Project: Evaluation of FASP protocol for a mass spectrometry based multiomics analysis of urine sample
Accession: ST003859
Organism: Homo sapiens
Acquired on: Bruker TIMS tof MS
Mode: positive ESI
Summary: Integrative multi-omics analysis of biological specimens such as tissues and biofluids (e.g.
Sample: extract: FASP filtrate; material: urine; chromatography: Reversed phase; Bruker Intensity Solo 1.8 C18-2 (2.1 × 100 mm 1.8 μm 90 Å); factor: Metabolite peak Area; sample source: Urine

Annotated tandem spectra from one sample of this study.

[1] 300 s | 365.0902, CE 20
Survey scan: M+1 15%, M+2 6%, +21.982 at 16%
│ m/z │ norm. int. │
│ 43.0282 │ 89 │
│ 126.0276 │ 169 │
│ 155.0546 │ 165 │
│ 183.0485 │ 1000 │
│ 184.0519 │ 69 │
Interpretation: The ion is C12H13N8O6+. Class: Imidazopyrimidines. Estimated probability 0.91.

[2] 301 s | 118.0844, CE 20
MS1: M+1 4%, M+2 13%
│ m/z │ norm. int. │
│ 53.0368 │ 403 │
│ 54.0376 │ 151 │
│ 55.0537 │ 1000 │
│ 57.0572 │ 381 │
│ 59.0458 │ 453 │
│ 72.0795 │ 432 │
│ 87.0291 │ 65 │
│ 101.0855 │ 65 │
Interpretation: The ion is C5H12NO2+. Class: Carboxylic acids and derivatives. May be an in-source fragment. Estimated probability 1.00.
Fragment ions: m/z 72.0795 C4H10N+ (CH2O2 lost); m/z 55.0537 C4H7+ (CH5NO2 lost); m/z 53.0368 C4H5+ (CH7NO2 lost)

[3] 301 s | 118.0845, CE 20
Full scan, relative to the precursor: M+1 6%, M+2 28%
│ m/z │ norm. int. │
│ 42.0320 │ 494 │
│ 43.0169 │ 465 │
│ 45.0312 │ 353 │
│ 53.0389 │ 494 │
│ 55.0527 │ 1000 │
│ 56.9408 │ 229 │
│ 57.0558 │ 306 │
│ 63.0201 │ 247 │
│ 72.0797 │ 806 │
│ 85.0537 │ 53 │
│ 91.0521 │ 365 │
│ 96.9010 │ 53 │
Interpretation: Ion formula probably C5H12NO2+. May be an in-source fragment. Estimated probability 0.79.
Fragment ions: m/z 72.0797 C4H10N+ (CH2O2 lost); m/z 55.0527 C4H7+ (CH5NO2 lost); m/z 53.0389 C4H5+ (CH7NO2 lost); m/z 43.0169 C2H3O+ (C3H9NO lost); m/z 42.0320 C2H4N+ (C3H8O2 lost)

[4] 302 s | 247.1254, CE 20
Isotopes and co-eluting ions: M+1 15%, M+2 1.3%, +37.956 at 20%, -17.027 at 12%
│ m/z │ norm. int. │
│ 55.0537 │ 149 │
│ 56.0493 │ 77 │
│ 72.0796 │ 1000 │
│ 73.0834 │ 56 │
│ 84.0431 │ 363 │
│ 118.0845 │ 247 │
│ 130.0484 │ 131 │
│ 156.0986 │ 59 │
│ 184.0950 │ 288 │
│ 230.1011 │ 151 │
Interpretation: The ion is C10H19N2O5+. Estimated probability 1.00.
Fragment ions: m/z 230.1011 C10H16NO5+ (NH3 lost); m/z 184.0950 C9H14NO3+ (CH5NO2 lost); m/z 130.0484 C5H8NO3+ (C5H11NO2 lost); m/z 118.0845 C5H12NO2+ (C5H7NO3 lost); m/z 84.0431 C4H6NO+ (C6H13NO4 lost); m/z 72.0796 C4H10N+ (C6H9NO5 lost); m/z 56.0493 C3H6N+ (C7H13NO5 lost); m/z 55.0537 C4H7+ (C6H12N2O5 lost)

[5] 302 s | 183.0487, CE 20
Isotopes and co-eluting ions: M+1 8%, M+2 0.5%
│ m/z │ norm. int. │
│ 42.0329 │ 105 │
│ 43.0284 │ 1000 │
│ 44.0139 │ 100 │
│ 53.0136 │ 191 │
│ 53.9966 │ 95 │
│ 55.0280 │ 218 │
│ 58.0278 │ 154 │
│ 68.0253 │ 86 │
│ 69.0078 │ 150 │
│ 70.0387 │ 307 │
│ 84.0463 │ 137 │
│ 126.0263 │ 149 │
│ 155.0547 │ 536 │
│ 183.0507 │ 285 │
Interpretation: The ion is C6H7N4O3+. Class: Imidazopyrimidines. Estimated probability 1.00.
Fragment ions: m/z 183.0507 C6H7N4O3+ precursor; m/z 155.0547 C5H7N4O2+ (CO lost); m/z 69.0078 C2HN2O+ (C4H6N2O2 lost); m/z 58.0278 C2H4NO+ (C4H3N3O2 lost); m/z 55.0280 C2H3N2+ (C4H4N2O3 lost); m/z 53.9966 C2NO+ (C4H7N3O2 lost); m/z 53.0136 C2HN2+ (C4H6N2O3 lost); m/z 44.0139 CH2NO+ (C5H5N3O2 lost); m/z 42.0329 C2H4N+ (C4H3N3O3 lost)

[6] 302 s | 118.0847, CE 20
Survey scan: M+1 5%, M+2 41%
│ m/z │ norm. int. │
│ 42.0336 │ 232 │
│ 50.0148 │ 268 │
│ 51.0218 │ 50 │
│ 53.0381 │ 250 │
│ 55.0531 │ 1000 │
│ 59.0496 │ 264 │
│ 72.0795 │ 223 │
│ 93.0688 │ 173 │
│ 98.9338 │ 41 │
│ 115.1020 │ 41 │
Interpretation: The ion is C5H12NO2+. May be an in-source fragment. Estimated probability 0.92.
Fragment ions: m/z 72.0795 C4H10N+ (CH2O2 lost); m/z 59.0496 C3H7O+ (C2H5NO lost); m/z 55.0531 C4H7+ (CH5NO2 lost); m/z 53.0381 C4H5+ (CH7NO2 lost); m/z 51.0218 C4H3+ (CH9NO2 lost); m/z 42.0336 C2H4N+ (C3H8O2 lost)

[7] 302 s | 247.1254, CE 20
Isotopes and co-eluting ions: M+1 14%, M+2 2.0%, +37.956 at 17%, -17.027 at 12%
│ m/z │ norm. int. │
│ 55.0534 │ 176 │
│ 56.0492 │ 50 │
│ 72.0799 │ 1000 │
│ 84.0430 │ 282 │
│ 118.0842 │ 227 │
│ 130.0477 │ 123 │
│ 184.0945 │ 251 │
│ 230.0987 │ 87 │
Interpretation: The ion is C10H19N2O5+. Class: Carboxylic acids and derivatives. Estimated probability 1.00.
Fragment ions: m/z 230.0987 C10H16NO5+ (NH3 lost); m/z 184.0945 C9H14NO3+ (CH5NO2 lost); m/z 130.0477 C5H8NO3+ (C5H11NO2 lost); m/z 118.0842 C5H12NO2+ (C5H7NO3 lost); m/z 84.0430 C4H6NO+ (C6H13NO4 lost); m/z 72.0799 C4H10N+ (C6H9NO5 lost); m/z 56.0492 C3H6N+ (C7H13NO5 lost); m/z 55.0534 C4H7+ (C6H12N2O5 lost)

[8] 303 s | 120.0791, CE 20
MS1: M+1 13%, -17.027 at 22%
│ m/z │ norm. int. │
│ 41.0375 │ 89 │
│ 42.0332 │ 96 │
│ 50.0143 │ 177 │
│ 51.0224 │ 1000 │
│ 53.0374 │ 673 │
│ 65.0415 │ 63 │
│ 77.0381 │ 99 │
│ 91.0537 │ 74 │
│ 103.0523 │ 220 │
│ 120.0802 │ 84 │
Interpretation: The ion is C8H10N+. Estimated probability 1.00.
Fragment ions: m/z 120.0802 C8H10N+ precursor; m/z 103.0523 C8H7+ (NH3 lost); m/z 91.0537 C7H7+ (CH3N lost); m/z 77.0381 C6H5+ (C2H5N lost); m/z 53.0374 C4H5+ (C4H5N lost); m/z 51.0224 C4H3+ (C4H7N lost); m/z 42.0332 C2H4N+ (C6H6 lost); m/z 41.0375 C3H5+ (C5H5N lost)

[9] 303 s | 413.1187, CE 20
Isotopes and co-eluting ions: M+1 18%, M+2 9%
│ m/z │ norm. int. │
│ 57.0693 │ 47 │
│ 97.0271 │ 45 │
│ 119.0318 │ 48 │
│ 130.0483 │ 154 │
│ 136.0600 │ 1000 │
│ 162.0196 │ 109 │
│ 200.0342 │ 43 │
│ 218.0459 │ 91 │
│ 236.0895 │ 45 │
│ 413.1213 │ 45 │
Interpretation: Likely formula C15H20N6O6S ([M+H]+, ion C15H21N6O6S+). Class: 5'-deoxyribonucleosides. Estimated probability 0.92.
Structure candidates for C15H20N6O6S [M+H]+, most likely first: CC(=O)NC(CSCC1OC(n2cnc3c(N)ncnc32)C(O)C1O)C(=O)O (in silico) (22%); other (78%)
Fragment ions: m/z 413.1213 C15H21N6O6S+ precursor; m/z 130.0483 C5H8NO3+; m/z 57.0693 C4H9+

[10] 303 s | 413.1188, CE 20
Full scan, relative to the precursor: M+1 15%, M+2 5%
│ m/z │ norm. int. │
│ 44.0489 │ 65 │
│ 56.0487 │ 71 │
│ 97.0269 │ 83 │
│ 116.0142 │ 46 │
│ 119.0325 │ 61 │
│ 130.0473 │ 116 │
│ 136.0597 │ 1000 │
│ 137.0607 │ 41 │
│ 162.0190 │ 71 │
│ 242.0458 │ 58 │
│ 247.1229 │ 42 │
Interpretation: Likely formula C15H20N6O6S ([M+H]+, ion C15H21N6O6S+). Estimated probability 0.94.
Structure candidates for C15H20N6O6S [M+H]+, most likely first: CC(=O)NC(CSCC1OC(n2cnc3c(N)ncnc32)C(O)C1O)C(=O)O (in silico) (22%); other (78%)
Fragment ions: m/z 119.0325 C4H7O4+; m/z 56.0487 C3H6N+; m/z 44.0489 C2H6N+

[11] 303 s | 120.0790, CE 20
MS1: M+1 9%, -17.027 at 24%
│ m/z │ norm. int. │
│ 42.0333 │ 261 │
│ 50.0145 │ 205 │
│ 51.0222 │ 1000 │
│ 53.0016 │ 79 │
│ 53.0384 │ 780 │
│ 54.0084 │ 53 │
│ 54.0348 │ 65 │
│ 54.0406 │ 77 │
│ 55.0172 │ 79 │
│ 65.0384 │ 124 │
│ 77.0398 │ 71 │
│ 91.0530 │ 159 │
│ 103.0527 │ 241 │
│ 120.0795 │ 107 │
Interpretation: The ion is C8H10N+. Estimated probability 1.00.
Fragment ions: m/z 120.0795 C8H10N+ precursor; m/z 103.0527 C8H7+ (NH3 lost); m/z 91.0530 C7H7+ (CH3N lost); m/z 77.0398 C6H5+ (C2H5N lost); m/z 65.0384 C5H5+ (C3H5N lost); m/z 54.0348 C3H4N+ (C5H6 lost); m/z 53.0384 C4H5+ (C4H5N lost); m/z 51.0222 C4H3+ (C4H7N lost); m/z 42.0333 C2H4N+ (C6H6 lost)

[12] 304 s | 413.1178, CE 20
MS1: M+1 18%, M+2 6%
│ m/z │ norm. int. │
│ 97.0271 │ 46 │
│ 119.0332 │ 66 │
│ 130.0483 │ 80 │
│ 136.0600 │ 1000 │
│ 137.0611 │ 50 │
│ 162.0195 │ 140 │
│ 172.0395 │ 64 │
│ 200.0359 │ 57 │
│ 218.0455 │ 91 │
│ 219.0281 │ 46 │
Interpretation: Likely formula C15H20N6O6S ([M+H]+, ion C15H21N6O6S+). Class: 5'-deoxyribonucleosides. Estimated probability 0.95.
Structure candidates for C15H20N6O6S [M+H]+, most likely first: CC(=O)NC(CSCC1OC(n2cnc3c(N)ncnc32)C(O)C1O)C(=O)O (in silico) (22%); other (78%)
Fragment ions: m/z 200.0359 C8H10NO3S+; m/z 130.0483 C5H8NO3+

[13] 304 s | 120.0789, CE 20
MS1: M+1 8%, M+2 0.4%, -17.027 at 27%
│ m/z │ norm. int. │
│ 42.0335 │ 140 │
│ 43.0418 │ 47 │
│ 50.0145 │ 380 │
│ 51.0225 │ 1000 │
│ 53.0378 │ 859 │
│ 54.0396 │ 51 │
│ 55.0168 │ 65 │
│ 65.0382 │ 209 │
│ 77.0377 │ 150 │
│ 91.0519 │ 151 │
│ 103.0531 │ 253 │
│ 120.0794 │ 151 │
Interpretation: The ion is C8H10N+. Estimated probability 1.00.
Fragment ions: m/z 120.0794 C8H10N+ precursor; m/z 103.0531 C8H7+ (NH3 lost); m/z 91.0519 C7H7+ (CH3N lost); m/z 77.0377 C6H5+ (C2H5N lost); m/z 65.0382 C5H5+ (C3H5N lost); m/z 53.0378 C4H5+ (C4H5N lost); m/z 51.0225 C4H3+ (C4H7N lost); m/z 42.0335 C2H4N+ (C6H6 lost)

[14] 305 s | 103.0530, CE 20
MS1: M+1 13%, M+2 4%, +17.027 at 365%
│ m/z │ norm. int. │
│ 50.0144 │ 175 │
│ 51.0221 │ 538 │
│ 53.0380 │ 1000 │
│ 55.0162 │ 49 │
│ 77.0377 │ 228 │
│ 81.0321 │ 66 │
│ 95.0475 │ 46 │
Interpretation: Ion formula probably C8H7+. Estimated probability 0.68.
Fragment ions: m/z 77.0377 C6H5+ (C2H2 lost); m/z 53.0380 C4H5+ (C4H2 lost); m/z 51.0221 C4H3+ (C4H4 lost)

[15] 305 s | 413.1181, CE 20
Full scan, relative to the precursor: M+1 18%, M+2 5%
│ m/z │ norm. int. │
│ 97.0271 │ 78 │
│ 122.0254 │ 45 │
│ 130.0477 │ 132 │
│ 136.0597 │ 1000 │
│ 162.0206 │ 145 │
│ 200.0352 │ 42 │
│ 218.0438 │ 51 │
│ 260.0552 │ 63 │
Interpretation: Likely formula C15H20N6O6S ([M+H]+, ion C15H21N6O6S+). Estimated probability 0.97.
Structure candidates for C15H20N6O6S [M+H]+, most likely first: CC(=O)NC(CSCC1OC(n2cnc3c(N)ncnc32)C(O)C1O)C(=O)O (in silico) (22%); other (78%)
Fragment ions: m/z 162.0206 C5H8NO3S+; m/z 122.0254 C3H8NO2S+

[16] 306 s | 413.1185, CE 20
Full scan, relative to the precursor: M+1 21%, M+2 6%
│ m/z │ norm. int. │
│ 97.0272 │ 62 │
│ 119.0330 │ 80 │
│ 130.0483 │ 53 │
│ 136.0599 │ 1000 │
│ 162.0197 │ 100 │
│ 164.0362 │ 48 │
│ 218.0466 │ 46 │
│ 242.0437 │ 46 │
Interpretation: Likely formula C15H20N6O6S ([M+H]+, ion C15H21N6O6S+). Class: 5'-deoxyribonucleosides. Estimated probability 0.97.
Structure candidates for C15H20N6O6S [M+H]+, most likely first: CC(=O)NC(CSCC1OC(n2cnc3c(N)ncnc32)C(O)C1O)C(=O)O (in silico) (22%); other (78%)
Fragment ions: m/z 164.0362 C5H10NO3S+; m/z 130.0483 C5H8NO3+; m/z 97.0272 C5H5O2+

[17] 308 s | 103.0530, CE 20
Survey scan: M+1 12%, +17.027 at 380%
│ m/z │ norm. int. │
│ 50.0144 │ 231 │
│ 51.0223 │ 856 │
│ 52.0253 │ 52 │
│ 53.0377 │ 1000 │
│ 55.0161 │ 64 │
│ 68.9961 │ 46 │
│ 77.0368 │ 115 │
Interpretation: Ion formula probably C8H7+. Estimated probability 0.68.
Fragment ions: m/z 77.0368 C6H5+ (C2H2 lost); m/z 53.0377 C4H5+ (C4H2 lost); m/z 51.0223 C4H3+ (C4H4 lost)

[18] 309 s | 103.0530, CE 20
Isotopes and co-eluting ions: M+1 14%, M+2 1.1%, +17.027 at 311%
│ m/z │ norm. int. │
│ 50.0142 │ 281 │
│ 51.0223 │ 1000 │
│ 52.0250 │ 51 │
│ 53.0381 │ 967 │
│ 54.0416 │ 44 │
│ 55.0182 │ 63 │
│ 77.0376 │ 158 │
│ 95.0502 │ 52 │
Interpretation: Ion formula probably C8H7+. Estimated probability 0.68.
Fragment ions: m/z 77.0376 C6H5+ (C2H2 lost); m/z 53.0381 C4H5+ (C4H2 lost); m/z 51.0223 C4H3+ (C4H4 lost)

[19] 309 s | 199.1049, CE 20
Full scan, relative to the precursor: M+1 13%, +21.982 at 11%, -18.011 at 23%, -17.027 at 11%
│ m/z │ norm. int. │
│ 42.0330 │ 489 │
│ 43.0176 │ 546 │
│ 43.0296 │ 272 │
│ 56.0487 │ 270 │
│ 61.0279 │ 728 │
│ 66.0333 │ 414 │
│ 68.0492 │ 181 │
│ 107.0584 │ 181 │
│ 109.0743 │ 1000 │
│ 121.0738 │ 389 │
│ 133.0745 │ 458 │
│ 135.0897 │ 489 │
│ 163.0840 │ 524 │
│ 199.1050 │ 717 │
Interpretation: Likely formula C9H14N2O3 ([M+H]+, ion C9H15N2O3+). Estimated probability 0.90.
Structure candidates for C9H14N2O3 [M+H]+, most likely first: 2-Methyl-3-(2',3',4'-trihydroxybutyl)pyrazine, Cc1nccnc1CC(O)C(O)CO (28%); 4-(6-methylpyrazin-2-yl)butane-1,2,3-triol, Cc1cncc(CC(O)C(O)CO)n1 (14%); other (58%)
Fragment ions: m/z 199.1050 C9H15N2O3+ precursor; m/z 163.0840 C9H11N2O+ (2 H2O lost); m/z 135.0897 C8H11N2+ (CH2O2 + H2O lost); m/z 133.0745 C8H9N2+ (CH6O3 lost); m/z 121.0738 C7H9N2+ (C2H6O3 lost); m/z 109.0743 C6H9N2+ (C3H6O3 lost); m/z 107.0584 C6H7N2+ (C3H8O3 lost); m/z 68.0492 C4H6N+ (C5H9NO3 lost); m/z 66.0333 C4H4N+ (C5H11NO3 lost); m/z 61.0279 C2H5O2+ (C7H10N2O lost); m/z 56.0487 C3H6N+ (C6H9NO3 lost); m/z 43.0176 C2H3O+ (C7H12N2O2 lost); m/z 42.0330 C2H4N+ (C7H11NO3 lost)

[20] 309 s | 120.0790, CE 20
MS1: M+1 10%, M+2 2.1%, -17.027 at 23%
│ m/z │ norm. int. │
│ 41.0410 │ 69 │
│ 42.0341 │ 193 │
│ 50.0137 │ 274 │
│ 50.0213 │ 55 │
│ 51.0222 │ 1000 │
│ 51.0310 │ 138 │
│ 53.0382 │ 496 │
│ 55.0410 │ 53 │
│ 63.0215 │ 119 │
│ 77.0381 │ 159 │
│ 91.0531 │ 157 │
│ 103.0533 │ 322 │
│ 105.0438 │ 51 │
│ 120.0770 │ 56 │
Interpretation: The ion is C8H10N+. Estimated probability 1.00.
Fragment ions: m/z 103.0533 C8H7+ (NH3 lost); m/z 91.0531 C7H7+ (CH3N lost); m/z 77.0381 C6H5+ (C2H5N lost); m/z 63.0215 C5H3+ (C3H7N lost); m/z 53.0382 C4H5+ (C4H5N lost); m/z 51.0222 C4H3+ (C4H7N lost); m/z 42.0341 C2H4N+ (C6H6 lost)

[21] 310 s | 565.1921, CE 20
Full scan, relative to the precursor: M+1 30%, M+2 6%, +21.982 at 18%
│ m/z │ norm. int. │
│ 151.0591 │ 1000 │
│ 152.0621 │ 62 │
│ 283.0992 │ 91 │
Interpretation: The ion is C22H29N8O10+. Estimated probability 0.90.
Structure candidates for C11H14N4O5 [2M+H]+, most likely first: 6-O-methylinosine, COc1ncnc2c1ncn2C1OC(CO)C(O)C1O (30%); 1-Methylinosine, Cn1cnc2c(ncn2C2OC(CO)C(O)C2O)c1=O (12%); dehydrocoformycin, O=C1CNC=Nc2c1ncn2C1OC(CO)C(O)C1O (3%); other (55%)

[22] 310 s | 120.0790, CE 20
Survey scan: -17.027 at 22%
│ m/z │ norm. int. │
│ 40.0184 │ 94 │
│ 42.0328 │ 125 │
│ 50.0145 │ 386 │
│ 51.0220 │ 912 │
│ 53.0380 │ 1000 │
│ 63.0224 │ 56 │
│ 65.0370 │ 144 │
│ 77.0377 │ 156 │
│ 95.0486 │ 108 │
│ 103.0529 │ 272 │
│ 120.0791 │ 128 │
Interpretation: The ion is C8H10N+. Estimated probability 1.00.
Fragment ions: m/z 120.0791 C8H10N+ precursor; m/z 103.0529 C8H7+ (NH3 lost); m/z 77.0377 C6H5+ (C2H5N lost); m/z 65.0370 C5H5+ (C3H5N lost); m/z 63.0224 C5H3+ (C3H7N lost); m/z 53.0380 C4H5+ (C4H5N lost); m/z 51.0220 C4H3+ (C4H7N lost); m/z 42.0328 C2H4N+ (C6H6 lost); m/z 40.0184 C2H2N+ (C6H8 lost)

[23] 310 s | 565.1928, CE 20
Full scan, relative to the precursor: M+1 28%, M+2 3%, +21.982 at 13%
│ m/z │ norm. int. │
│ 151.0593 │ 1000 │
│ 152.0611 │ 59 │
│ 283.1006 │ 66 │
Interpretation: The ion is C22H29N8O10+. Estimated probability 0.90.
Structure candidates for C11H14N4O5 [2M+H]+, most likely first: 6-O-methylinosine, COc1ncnc2c1ncn2C1OC(CO)C(O)C1O (30%); 1-Methylinosine, Cn1cnc2c(ncn2C2OC(CO)C(O)C2O)c1=O (12%); dehydrocoformycin, O=C1CNC=Nc2c1ncn2C1OC(CO)C(O)C1O (3%); other (55%)

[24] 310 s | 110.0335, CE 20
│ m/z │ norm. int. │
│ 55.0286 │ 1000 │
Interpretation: The ion is C4H4N3O+. May be an in-source fragment. Estimated probability 1.00.
Fragment ions: m/z 55.0286 C2H3N2+ (C2HNO lost)

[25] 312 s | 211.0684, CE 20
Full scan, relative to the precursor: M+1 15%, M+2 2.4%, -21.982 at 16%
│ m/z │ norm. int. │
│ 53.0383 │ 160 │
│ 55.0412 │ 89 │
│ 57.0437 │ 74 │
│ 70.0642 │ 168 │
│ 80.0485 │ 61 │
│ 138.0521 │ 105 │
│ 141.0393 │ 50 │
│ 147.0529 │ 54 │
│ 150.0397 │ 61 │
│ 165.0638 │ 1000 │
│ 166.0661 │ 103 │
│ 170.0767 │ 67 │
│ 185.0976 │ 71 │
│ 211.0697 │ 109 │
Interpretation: Likely formula C9H10N2O4 ([M+H]+, ion C9H11N2O4+). Class: Carboxylic acids and derivatives. Estimated probability 0.95.
Fragment ions: m/z 211.0697 C9H11N2O4+ precursor; m/z 165.0638 C8H9N2O2+ (CH2O2 lost); m/z 147.0529 C8H7N2O+ (CH2O2 + H2O lost); m/z 80.0485 C5H6N+ (C4H5NO4 lost); m/z 70.0642 C4H8N+ (C5H3NO4 lost); m/z 57.0437 C2H5N2+ (C7H6O4 lost); m/z 53.0383 C4H5+ (C5H6N2O4 lost)

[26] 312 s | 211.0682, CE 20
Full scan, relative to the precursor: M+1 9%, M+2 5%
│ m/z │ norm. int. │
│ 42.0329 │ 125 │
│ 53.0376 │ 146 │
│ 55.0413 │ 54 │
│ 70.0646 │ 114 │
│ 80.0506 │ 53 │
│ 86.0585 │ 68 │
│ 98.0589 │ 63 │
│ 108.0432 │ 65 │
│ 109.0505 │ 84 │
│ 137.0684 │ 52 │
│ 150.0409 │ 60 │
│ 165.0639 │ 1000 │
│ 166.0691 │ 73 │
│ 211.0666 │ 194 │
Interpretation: Likely formula C9H10N2O4 ([M+H]+, ion C9H11N2O4+). Estimated probability 0.96.
Fragment ions: m/z 165.0639 C8H9N2O2+ (CH2O2 lost); m/z 108.0432 C6H6NO+ (C3H5NO3 lost); m/z 98.0589 C5H8NO+ (C4H3NO3 lost); m/z 86.0585 C4H8NO+ (C5H3NO3 lost); m/z 80.0506 C5H6N+ (C4H5NO4 lost); m/z 70.0646 C4H8N+ (C5H3NO4 lost); m/z 53.0376 C4H5+ (C5H6N2O4 lost); m/z 42.0329 C2H4N+ (C7H7NO4 lost)

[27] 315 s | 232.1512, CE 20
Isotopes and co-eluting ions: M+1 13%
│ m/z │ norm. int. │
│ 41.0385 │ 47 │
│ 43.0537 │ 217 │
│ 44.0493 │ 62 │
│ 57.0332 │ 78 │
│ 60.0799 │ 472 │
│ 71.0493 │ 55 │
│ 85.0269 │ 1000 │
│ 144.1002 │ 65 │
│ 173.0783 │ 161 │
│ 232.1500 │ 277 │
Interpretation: The ion is C11H22NO4+. Estimated probability 0.92.
Fragment ions: m/z 173.0783 C8H13O4+ (C3H9N lost); m/z 144.1002 C7H14NO2+ (C4H8O2 lost); m/z 85.0269 C4H5O2+ (C7H17NO2 lost); m/z 71.0493 C4H7O+ (C7H15NO3 lost); m/z 60.0799 C3H10N+ (C8H12O4 lost); m/z 57.0332 C3H5O+ (C8H17NO3 lost); m/z 44.0493 C2H6N+ (C9H16O4 lost); m/z 43.0537 C3H7+ (C8H15NO4 lost); m/z 41.0385 C3H5+ (C8H17NO4 lost)

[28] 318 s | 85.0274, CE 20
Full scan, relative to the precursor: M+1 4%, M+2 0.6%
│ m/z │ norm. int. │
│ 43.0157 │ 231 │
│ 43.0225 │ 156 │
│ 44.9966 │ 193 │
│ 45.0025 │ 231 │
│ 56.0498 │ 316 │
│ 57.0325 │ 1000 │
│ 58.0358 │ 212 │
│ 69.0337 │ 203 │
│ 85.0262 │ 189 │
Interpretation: The ion is C4H5O2+. May be an in-source fragment. Estimated probability 0.96.
Fragment ions: m/z 85.0262 C4H5O2+ precursor; m/z 57.0325 C3H5O+ (CO lost); m/z 44.9966 CHO2+ (C3H4 lost); m/z 43.0157 C2H3O+ (C2H2O lost)

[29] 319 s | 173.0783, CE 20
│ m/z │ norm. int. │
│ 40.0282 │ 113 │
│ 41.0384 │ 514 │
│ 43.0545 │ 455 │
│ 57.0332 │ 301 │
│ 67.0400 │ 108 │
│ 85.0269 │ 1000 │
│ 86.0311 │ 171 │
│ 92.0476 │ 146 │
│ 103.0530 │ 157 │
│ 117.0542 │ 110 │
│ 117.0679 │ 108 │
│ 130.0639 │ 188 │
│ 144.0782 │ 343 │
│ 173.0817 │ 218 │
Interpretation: The ion is C8H13O4+. May be an in-source fragment. Estimated probability 1.00.
Fragment ions: m/z 173.0817 C8H13O4+ precursor; m/z 117.0542 C5H9O3+ (C3H4O lost); m/z 85.0269 C4H5O2+ (C4H8O2 lost); m/z 57.0332 C3H5O+ (C5H8O3 lost); m/z 43.0545 C3H7+ (C5H6O4 lost); m/z 41.0384 C3H5+ (C5H8O4 lost)

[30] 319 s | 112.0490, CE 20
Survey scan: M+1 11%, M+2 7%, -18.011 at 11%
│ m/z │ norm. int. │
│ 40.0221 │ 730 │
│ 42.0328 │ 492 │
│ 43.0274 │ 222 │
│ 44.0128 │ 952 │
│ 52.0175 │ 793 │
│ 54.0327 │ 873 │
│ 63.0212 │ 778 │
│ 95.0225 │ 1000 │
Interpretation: The ion is C4H6N3O+. Estimated probability 0.97.
Fragment ions: m/z 95.0225 C4H3N2O+ (NH3 lost); m/z 54.0327 C3H4N+ (CH2N2O lost); m/z 52.0175 C3H2N+ (CH4N2O lost); m/z 44.0128 CH2NO+ (C3H4N2 lost); m/z 42.0328 C2H4N+ (C2H2N2O lost)

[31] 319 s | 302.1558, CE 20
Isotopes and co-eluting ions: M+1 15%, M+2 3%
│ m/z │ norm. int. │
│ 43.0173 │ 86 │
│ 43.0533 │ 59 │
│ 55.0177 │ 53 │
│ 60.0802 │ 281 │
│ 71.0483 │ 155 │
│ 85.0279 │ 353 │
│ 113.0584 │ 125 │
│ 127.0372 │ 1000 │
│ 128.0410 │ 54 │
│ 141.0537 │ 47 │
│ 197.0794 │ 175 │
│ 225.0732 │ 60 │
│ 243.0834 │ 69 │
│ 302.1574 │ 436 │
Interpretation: Likely formula C14H23NO6 ([M+H]+, ion C14H24NO6+). Class: Fatty Acyls. Estimated probability 0.90.
Fragment ions: m/z 302.1574 C14H24NO6+ precursor; m/z 243.0834 C11H15O6+ (C3H9N lost); m/z 225.0732 C11H13O5+ (C3H11NO lost); m/z 197.0794 C10H13O4+ (C4H11NO2 lost); m/z 141.0537 C7H9O3+ (C7H15NO3 lost); m/z 127.0372 C6H7O3+ (C8H17NO3 lost); m/z 113.0584 C6H9O2+ (C8H15NO4 lost); m/z 85.0279 C4H5O2+; m/z 71.0483 C4H7O+; m/z 60.0802 C3H10N+; m/z 55.0177 C3H3O+; m/z 43.0533 C3H7+; m/z 43.0173 C2H3O+

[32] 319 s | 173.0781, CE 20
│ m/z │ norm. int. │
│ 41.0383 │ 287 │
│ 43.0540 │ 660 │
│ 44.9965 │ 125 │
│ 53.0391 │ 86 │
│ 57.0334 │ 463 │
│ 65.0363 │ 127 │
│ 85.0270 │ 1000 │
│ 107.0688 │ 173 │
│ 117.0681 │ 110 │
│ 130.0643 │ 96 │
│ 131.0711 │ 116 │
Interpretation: The ion is C8H13O4+. May be an in-source fragment. Estimated probability 1.00.
Fragment ions: m/z 131.0711 C6H11O3+ (C2H2O lost); m/z 107.0688 C4H11O3+ (C4H2O lost); m/z 85.0270 C4H5O2+ (C4H8O2 lost); m/z 57.0334 C3H5O+ (C5H8O3 lost); m/z 53.0391 C4H5+ (C4H8O4 lost); m/z 44.9965 CHO2+ (C7H12O2 lost); m/z 43.0540 C3H7+ (C5H6O4 lost); m/z 41.0383 C3H5+ (C5H8O4 lost)

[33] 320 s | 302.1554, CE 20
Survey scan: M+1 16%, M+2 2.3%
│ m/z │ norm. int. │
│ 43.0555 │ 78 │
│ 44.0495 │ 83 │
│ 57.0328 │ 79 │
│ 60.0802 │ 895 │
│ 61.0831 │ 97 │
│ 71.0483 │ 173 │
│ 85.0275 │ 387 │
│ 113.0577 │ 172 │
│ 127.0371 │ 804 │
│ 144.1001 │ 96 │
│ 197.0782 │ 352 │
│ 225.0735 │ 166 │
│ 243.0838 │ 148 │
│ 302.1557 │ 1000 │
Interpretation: Likely formula C14H23NO6 ([M+H]+, ion C14H24NO6+). Class: Fatty Acyls. Estimated probability 0.91.
Fragment ions: m/z 302.1557 C14H24NO6+ precursor; m/z 243.0838 C11H15O6+ (C3H9N lost); m/z 225.0735 C11H13O5+ (C3H11NO lost); m/z 197.0782 C10H13O4+ (C4H11NO2 lost); m/z 144.1001 C7H14NO2+ (C7H10O4 lost); m/z 127.0371 C6H7O3+ (C8H17NO3 lost); m/z 113.0577 C6H9O2+ (C8H15NO4 lost); m/z 85.0275 C4H5O2+; m/z 71.0483 C4H7O+; m/z 60.0802 C3H10N+; m/z 57.0328 C3H5O+; m/z 44.0495 C2H6N+; m/z 43.0555 C3H7+
